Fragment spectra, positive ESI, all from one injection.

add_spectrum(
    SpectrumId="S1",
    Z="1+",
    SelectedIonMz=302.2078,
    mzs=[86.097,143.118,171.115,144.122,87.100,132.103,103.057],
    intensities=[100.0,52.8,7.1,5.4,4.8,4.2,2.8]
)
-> Fragments: 171.115 C8H15N2O2+, 143.118 C7H15N2O+, 86.097 C5H12N+. Ion C14H28N3O4+, likely [M+H]+ of C14H27N3O4; structure open. Confidence 0.97.
Candidates for C14H27N3O4 [M+H]+, with the chance of each: Gly-Ile-Ile, CCC(C)C(NC(=O)C(NC(=O)CN)C(C)CC)C(=O)O, p=0.17 | Gly-Leu-Ile, CCC(C)C(NC(=O)C(CC(C)C)NC(=O)CN)C(=O)O, p=0.05 | Gly-Ile-Leu, CCC(C)C(NC(=O)CN)C(=O)NC(CC(C)C)C(=O)O, p=0.04 | other, p=0.74

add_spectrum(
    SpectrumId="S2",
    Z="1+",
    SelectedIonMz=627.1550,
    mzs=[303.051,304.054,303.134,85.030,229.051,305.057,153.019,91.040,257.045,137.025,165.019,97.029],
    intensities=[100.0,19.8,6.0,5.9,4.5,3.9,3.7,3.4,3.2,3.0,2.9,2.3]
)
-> Composition C27H31O17+; not identified further. Likely class: Flavonoids. Confidence 1.00.

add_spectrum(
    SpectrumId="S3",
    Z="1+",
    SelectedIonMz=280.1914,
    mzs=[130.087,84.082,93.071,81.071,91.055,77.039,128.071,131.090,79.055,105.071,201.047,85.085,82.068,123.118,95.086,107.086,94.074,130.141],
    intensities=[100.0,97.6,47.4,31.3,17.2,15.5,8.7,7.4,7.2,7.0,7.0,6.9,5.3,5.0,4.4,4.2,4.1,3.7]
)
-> Level 3: related to FA 10:2 amide of valine, with +C (+12.0000 Da). Ion C16H26NO3+, neutral C16H25NO3. Treat the relationship as a lead only. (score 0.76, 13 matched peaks).

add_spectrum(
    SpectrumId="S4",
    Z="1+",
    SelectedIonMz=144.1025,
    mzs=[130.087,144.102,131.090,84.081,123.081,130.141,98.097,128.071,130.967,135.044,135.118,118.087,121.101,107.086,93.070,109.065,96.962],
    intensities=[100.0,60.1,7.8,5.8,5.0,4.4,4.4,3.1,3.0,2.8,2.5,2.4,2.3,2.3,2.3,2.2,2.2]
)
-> Assigned ions: 130.087 C6H12NO2+, 98.097 C6H12N+, 84.081 C5H10N+. Composition C7H14NO2+; not identified further. Confidence 0.99.

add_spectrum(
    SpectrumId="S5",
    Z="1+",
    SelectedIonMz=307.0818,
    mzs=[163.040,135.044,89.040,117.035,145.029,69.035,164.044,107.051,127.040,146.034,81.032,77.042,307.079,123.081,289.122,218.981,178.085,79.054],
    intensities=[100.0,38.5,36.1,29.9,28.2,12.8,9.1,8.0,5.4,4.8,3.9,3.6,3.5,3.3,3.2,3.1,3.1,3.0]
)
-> Composition C15H15O7+; not identified further. Confidence 0.96.

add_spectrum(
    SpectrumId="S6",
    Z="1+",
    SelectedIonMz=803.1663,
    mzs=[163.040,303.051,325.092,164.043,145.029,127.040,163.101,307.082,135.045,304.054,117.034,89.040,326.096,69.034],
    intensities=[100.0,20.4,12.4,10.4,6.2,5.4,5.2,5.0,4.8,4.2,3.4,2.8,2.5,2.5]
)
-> Composition C36H35O21+; not identified further. Likely class: Flavonoids. Confidence 0.99.

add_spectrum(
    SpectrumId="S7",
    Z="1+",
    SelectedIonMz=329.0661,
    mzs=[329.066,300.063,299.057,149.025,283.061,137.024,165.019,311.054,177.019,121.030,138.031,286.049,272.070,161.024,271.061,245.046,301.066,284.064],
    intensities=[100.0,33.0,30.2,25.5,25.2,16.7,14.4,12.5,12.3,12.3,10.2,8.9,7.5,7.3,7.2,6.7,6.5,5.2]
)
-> Composition C17H13O7+; not identified further. Confidence 0.98.

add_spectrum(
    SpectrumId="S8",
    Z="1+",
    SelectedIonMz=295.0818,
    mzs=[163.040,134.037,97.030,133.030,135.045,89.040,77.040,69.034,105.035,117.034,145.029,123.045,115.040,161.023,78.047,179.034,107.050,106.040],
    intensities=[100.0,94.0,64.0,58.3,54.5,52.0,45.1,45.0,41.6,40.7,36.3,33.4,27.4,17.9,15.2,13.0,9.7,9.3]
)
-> Assigned ions: 163.040 C9H7O3+, 135.045 C8H7O2+, 133.030 C8H5O2+, 97.030 C5H5O2+. Composition C14H15O7+; not identified further. Likely class: Cinnamic acids and derivatives. May be an in-source fragment. Confidence 0.90.

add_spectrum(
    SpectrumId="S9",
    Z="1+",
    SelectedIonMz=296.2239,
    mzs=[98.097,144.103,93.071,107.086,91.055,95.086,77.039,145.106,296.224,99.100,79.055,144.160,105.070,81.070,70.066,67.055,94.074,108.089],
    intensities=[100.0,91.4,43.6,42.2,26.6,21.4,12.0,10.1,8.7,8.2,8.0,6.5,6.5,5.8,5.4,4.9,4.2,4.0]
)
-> Fragment formulas: 144.103 C7H14NO2+, 107.086 C8H11+, 98.097 C6H12N+, 95.086 C7H11+, 93.071 C7H9+, 91.055 C7H7+. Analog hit: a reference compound | CCCCCCCCCC(=O)N=C(C(=O)O)C(C)C | [M+H]+ | delta +26.0157 | +C2H2. Ion C17H30NO3+, neutral C17H29NO3. Suggests C2H2 more (two carbons and a double bond). The formula is firmer than the structure. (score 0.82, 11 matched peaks).

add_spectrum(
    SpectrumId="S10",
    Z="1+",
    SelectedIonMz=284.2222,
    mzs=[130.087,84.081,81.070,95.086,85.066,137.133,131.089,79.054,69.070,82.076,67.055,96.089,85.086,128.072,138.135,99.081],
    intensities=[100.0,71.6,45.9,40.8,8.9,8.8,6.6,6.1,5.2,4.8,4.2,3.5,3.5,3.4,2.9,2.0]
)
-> Assigned ions: 130.087 C6H12NO2+, 84.081 C5H10N+, 81.070 C6H9+. Composition C16H30NO3+; not identified further. Likely class: Carboxylic acids and derivatives. Confidence 0.99.

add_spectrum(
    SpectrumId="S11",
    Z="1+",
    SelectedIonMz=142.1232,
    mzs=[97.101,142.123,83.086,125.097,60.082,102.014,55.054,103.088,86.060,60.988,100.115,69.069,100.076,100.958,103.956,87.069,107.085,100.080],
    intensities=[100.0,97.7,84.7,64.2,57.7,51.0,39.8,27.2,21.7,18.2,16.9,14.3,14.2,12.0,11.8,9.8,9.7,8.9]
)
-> Peaks explained: 125.097 C8H13O+, 97.101 C7H13+, 83.086 C6H11+, 60.082 C3H10N+. Composition C8H16NO+; not identified further. Confidence 0.98.

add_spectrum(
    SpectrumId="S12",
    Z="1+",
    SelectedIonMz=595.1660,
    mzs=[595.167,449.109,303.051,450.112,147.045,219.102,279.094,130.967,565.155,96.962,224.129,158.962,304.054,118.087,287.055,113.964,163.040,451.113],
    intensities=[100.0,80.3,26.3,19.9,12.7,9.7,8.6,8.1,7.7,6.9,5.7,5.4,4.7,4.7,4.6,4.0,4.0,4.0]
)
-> Composition C27H31O15+; not identified further. Likely class: Flavonoids. Confidence 1.00.

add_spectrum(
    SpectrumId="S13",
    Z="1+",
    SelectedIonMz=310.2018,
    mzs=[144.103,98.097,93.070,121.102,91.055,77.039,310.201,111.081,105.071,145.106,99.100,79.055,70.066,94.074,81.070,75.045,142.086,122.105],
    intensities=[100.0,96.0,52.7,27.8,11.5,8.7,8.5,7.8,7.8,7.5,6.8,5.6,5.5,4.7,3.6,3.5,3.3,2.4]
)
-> Composition C17H28NO4+; not identified further. Likely class: Carboxylic acids and derivatives. Confidence 1.00.

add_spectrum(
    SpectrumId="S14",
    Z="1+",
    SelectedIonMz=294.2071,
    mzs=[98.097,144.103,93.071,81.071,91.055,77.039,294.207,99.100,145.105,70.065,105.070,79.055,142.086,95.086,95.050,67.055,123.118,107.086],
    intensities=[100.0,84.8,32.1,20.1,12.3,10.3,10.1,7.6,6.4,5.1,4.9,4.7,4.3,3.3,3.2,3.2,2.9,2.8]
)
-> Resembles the [M+H]+ spectrum of FA 10:2 amide of valine (m/z 268.1907); the precursor differs by +C2H2. Ion C17H28NO3+, neutral C17H27NO3. Probably C2H2 more (two carbons and a double bond); the site is not known. The formula is firmer than the structure. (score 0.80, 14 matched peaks).

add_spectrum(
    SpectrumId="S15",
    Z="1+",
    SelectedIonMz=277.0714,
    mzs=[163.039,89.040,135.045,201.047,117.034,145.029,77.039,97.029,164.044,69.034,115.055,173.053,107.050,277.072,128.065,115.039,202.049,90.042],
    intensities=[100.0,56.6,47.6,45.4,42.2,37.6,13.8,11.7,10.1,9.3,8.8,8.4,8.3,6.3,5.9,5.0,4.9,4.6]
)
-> Assigned ions: 163.039 C9H7O3+, 145.029 C9H5O2+, 135.045 C8H7O2+, 117.034 C8H5O+, 89.040 C7H5+, 77.039 C6H5+. Composition C14H13O6+; not identified further. Confidence 1.00.

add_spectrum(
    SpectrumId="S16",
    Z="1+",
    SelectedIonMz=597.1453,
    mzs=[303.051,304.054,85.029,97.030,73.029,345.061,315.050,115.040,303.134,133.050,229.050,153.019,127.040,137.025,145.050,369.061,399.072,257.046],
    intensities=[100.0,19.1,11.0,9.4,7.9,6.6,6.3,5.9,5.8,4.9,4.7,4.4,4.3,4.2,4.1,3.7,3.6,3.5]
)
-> Fragment formulas: 303.051 C15H11O7+, 97.030 C5H5O2+, 85.029 C4H5O2+. Composition C26H29O16+; not identified further. Confidence 1.00.

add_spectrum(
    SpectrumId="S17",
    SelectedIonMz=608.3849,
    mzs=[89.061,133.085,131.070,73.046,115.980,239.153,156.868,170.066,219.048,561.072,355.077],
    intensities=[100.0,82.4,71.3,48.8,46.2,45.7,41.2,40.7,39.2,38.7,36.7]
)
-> Unassigned.

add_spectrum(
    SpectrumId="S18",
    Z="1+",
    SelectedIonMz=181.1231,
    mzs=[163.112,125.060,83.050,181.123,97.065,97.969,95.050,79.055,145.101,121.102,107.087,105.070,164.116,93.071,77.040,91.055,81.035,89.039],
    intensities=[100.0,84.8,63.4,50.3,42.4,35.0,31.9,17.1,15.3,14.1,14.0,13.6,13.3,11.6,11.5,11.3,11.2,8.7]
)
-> Composition C11H17O2+; not identified further. Confidence 1.00.

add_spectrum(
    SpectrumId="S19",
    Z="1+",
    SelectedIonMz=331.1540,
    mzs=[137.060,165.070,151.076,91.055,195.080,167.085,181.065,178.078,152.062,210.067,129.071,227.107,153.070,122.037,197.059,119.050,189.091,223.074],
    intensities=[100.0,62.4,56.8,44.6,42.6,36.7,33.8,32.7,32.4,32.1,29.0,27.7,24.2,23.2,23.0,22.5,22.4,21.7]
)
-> Fragments: 165.070 C13H9+, 151.076 C9H11O2+, 137.060 C8H9O2+. Composition C19H23O5+; not identified further. Confidence 1.00.

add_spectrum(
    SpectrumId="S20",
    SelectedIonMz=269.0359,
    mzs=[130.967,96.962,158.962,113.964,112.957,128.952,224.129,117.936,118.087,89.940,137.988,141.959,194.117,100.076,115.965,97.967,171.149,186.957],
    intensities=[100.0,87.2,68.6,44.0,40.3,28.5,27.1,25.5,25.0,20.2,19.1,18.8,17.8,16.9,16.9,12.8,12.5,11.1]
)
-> No confident match or formula.

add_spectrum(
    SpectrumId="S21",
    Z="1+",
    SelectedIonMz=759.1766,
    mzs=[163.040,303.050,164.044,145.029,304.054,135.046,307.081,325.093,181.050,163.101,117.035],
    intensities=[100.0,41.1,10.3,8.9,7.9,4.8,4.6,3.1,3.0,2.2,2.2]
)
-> Main product ions: 303.050 C15H11O7+, 163.040 C9H7O3+. Composition C35H35O19+; not identified further. Likely class: Flavonoids. Confidence 1.00.

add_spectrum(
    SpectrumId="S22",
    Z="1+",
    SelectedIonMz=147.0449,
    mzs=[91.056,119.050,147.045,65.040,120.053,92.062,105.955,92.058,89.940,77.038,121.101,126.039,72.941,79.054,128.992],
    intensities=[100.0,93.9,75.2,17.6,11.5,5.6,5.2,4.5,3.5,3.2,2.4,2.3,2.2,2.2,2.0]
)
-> Composition C9H7O2+; not identified further. May be an in-source fragment. Confidence 1.00.

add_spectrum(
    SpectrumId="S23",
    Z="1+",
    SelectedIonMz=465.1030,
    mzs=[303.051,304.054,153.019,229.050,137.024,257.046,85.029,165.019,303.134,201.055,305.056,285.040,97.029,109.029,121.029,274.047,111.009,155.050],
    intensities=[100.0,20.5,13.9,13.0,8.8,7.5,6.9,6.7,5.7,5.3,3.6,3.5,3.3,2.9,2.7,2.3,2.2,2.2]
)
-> Peaks explained: 303.051 C15H11O7+, 229.050 C13H9O4+, 153.019 C7H5O4+. Composition C21H21O12+; not identified further. Confidence 1.00.

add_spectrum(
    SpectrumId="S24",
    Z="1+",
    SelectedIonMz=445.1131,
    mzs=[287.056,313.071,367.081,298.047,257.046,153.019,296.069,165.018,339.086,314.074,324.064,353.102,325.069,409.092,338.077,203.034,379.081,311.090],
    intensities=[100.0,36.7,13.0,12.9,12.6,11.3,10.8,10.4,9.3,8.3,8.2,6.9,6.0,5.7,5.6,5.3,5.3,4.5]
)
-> Peaks explained: 313.071 C17H13O6+, 287.056 C15H11O6+. Ion C22H21O10+, likely [M+H]+ of C22H20O10; structure open. Confidence 0.96.

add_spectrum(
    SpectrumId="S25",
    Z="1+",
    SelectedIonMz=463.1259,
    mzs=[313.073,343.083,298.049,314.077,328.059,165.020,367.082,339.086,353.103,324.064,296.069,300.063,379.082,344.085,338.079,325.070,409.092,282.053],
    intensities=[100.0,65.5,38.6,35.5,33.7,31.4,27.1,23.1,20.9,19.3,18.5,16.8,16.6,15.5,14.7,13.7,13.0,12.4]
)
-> Level 3: C22H22O11 | [M+H]+ | Isoscoparin or isomer | c12c(O)c(C3OC(CO)C(O)C(O)C3O)c(O)cc1oc(-c1ccc(O)c(OC)c1)cc2=O.

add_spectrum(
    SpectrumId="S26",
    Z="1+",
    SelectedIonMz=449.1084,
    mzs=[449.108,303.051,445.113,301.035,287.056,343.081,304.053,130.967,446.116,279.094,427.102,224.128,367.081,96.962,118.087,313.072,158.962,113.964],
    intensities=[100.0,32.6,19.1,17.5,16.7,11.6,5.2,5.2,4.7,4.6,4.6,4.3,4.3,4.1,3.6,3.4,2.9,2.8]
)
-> Composition C21H21O11+; not identified further. Likely class: Flavonoids. Confidence 0.99.

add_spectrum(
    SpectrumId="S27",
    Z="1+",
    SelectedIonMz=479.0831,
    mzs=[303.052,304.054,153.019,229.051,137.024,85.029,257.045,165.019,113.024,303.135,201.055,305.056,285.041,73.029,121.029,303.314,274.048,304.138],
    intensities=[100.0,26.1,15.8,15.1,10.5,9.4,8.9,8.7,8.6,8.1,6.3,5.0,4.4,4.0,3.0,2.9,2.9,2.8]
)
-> Quercetin-3-O-glucuronide, C21H18O13, [M+H]+, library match (level 2). SMILES OC(=O)C1OC(Oc2c(-c3ccc(O)c(O)c3)oc3cc(O)cc(O)c3c2=O)C(O)C(O)C1O Isomers are not excluded. Belongs to Phenylpropanoids and polyketides > Flavonoids. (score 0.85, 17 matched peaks).

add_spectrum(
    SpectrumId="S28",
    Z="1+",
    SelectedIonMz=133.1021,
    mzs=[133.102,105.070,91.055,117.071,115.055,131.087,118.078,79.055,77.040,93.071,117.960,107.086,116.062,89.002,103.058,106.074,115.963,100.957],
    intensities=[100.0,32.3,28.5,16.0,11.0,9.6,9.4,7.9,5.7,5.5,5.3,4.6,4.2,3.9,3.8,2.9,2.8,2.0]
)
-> Fragments: 105.070 C8H9+, 91.055 C7H7+. Composition C10H13+; not identified further. Likely class: Benzene and substituted derivatives. Confidence 1.00.

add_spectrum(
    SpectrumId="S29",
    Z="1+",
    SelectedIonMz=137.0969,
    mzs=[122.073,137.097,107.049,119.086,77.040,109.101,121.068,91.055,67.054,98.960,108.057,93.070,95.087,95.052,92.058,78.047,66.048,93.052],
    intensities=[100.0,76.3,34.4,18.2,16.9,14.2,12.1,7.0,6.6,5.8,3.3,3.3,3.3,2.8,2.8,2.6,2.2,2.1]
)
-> Main product ions: 119.086 C9H11+, 107.049 C7H7O+, 91.055 C7H7+, 77.040 C6H5+, 67.054 C5H7+. Composition C9H13O+; not identified further. Confidence 1.00.
